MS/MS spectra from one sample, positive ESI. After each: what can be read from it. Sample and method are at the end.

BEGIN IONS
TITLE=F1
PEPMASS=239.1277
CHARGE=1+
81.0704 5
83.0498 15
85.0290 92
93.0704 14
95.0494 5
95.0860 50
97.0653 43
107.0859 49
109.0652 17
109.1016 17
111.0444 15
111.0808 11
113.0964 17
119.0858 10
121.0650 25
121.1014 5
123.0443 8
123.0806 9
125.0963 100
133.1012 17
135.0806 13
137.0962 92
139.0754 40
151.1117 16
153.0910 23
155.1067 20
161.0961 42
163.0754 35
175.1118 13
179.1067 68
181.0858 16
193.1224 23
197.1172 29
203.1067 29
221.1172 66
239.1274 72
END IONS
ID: Composition C13H19O4+; not identified further. Confidence 1.00. Observed at 6.0 min.
Annotated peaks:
  239.1274: C13H19O4+ (precursor)
  221.1172: C13H17O3+
  203.1067: C13H15O2+
  197.1172: C11H17O3+
  193.1224: C12H17O2+
  181.0858: C10H13O3+
  179.1067: C11H15O2+
  175.1118: C12H15O+
  163.0754: C10H11O2+
  161.0961: C11H13O+
  155.1067: C9H15O2+
  153.0910: C9H13O2+
  151.1117: C10H15O+
  139.0754: C8H11O2+
  137.0962: C9H13O+
  135.0806: C9H11O+
  133.1012: C10H13+
  125.0963: C8H13O+
  123.0806: C8H11O+
  123.0443: C7H7O2+
  121.1014: C9H13+
  121.0650: C8H9O+
  119.0858: C9H11+
  113.0964: C7H13O+
  111.0808: C7H11O+
  111.0444: C6H7O2+
  109.1016: C8H13+
  109.0652: C7H9O+
  107.0859: C8H11+
  97.0653: C6H9O+
  95.0860: C7H11+
  95.0494: C6H7O+
  93.0704: C7H9+
  85.0290: C4H5O2+
  83.0498: C5H7O+
  81.0704: C6H9+

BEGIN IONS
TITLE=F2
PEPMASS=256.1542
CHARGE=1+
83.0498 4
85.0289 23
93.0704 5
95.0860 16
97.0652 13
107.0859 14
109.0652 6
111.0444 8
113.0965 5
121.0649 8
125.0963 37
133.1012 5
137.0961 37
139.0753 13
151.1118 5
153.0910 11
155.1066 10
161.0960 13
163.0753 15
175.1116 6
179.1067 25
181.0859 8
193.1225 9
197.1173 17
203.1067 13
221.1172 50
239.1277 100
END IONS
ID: Composition C13H22NO4+; not identified further. Confidence 1.00. Observed at 6.0 min.
Annotated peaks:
  239.1277: C13H19O4+
  221.1172: C13H17O3+
  203.1067: C13H15O2+
  197.1173: C11H17O3+
  193.1225: C12H17O2+
  181.0859: C10H13O3+
  179.1067: C11H15O2+
  175.1116: C12H15O+
  163.0753: C10H11O2+
  161.0960: C11H13O+
  155.1066: C9H15O2+
  153.0910: C9H13O2+
  151.1118: C10H15O+
  139.0753: C8H11O2+
  137.0961: C9H13O+
  133.1012: C10H13+
  125.0963: C8H13O+
  121.0649: C8H9O+
  113.0965: C7H13O+
  111.0444: C6H7O2+
  109.0652: C7H9O+
  107.0859: C8H11+
  97.0652: C6H9O+
  95.0860: C7H11+
  93.0704: C7H9+
  85.0289: C4H5O2+
  83.0498: C5H7O+

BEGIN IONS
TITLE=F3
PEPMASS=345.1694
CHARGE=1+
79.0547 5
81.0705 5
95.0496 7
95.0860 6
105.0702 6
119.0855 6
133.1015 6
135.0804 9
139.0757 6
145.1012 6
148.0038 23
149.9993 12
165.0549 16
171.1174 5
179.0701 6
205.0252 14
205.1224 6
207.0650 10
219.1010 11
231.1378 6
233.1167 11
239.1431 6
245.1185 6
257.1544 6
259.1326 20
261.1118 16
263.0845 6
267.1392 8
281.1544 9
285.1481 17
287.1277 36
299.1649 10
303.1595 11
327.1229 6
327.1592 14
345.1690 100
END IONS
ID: Composition C20H25O5+; not identified further. Confidence 0.99. Observed at 6.0 min.
Annotated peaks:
  345.1690: C20H25O5+ (precursor)
  327.1592: C20H23O4+
  303.1595: C18H23O4+
  299.1649: C19H23O3+
  287.1277: C17H19O4+
  285.1481: C18H21O3+
  281.1544: C19H21O2+
  267.1392: C18H19O2+
  261.1118: C15H17O4+
  259.1326: C16H19O3+
  257.1544: C17H21O2+
  245.1185: C15H17O3+
  239.1431: C17H19O+
  233.1167: C14H17O3+
  231.1378: C15H19O2+
  219.1010: C13H15O3+
  207.0650: C11H11O4+
  205.1224: C13H17O2+
  179.0701: C10H11O3+
  171.1174: C13H15+
  165.0549: C9H9O3+
  145.1012: C11H13+
  139.0757: C8H11O2+
  135.0804: C9H11O+
  133.1015: C10H13+
  119.0855: C9H11+
  105.0702: C8H9+
  95.0860: C7H11+
  95.0496: C6H7O+
  81.0705: C6H9+
  79.0547: C6H7+

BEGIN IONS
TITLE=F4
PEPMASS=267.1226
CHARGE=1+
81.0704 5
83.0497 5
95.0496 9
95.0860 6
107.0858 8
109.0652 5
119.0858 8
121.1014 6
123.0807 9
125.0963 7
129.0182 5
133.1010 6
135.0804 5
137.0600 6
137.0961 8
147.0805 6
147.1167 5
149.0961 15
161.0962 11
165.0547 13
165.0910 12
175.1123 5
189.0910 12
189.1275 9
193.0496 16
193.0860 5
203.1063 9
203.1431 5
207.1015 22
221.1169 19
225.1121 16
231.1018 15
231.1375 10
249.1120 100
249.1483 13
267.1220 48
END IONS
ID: Composition C14H19O5+; not identified further. Confidence 1.00. Observed at 6.0 min.
Annotated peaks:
  267.1220: C14H19O5+ (precursor)
  249.1120: C14H17O4+
  231.1018: C14H15O3+
  225.1121: C12H17O4+
  221.1169: C13H17O3+
  207.1015: C12H15O3+
  203.1063: C13H15O2+
  193.0860: C11H13O3+
  193.0496: C10H9O4+
  189.1275: C13H17O+
  189.0910: C12H13O2+
  175.1123: C12H15O+
  165.0910: C10H13O2+
  165.0547: C9H9O3+
  161.0962: C11H13O+
  149.0961: C10H13O+
  147.1167: C11H15+
  147.0805: C10H11O+
  137.0961: C9H13O+
  137.0600: C8H9O2+
  135.0804: C9H11O+
  133.1010: C10H13+
  129.0182: C5H5O4+
  125.0963: C8H13O+
  123.0807: C8H11O+
  121.1014: C9H13+
  119.0858: C9H11+
  109.0652: C7H9O+
  107.0858: C8H11+
  95.0860: C7H11+
  95.0496: C6H7O+
  83.0497: C5H7O+
  81.0704: C6H9+

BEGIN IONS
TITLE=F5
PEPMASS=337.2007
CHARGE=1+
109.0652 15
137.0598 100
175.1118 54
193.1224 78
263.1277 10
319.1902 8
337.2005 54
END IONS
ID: Ion formula probably C19H29O5+. Confidence 0.80. Observed at 6.0 min.
Annotated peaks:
  337.2005: C19H29O5+ (precursor)
  319.1902: C19H27O4+
  263.1277: C15H19O4+
  193.1224: C12H17O2+
  175.1118: C12H15O+
  137.0598: C8H9O2+
  109.0652: C7H9O+

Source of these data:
Source given for the study: environmental samples
Acquired on: Q Exactive
Extract: PPL solid-phase extraction
Method: positive mode
Material: seawater dissolved organic matter
Title: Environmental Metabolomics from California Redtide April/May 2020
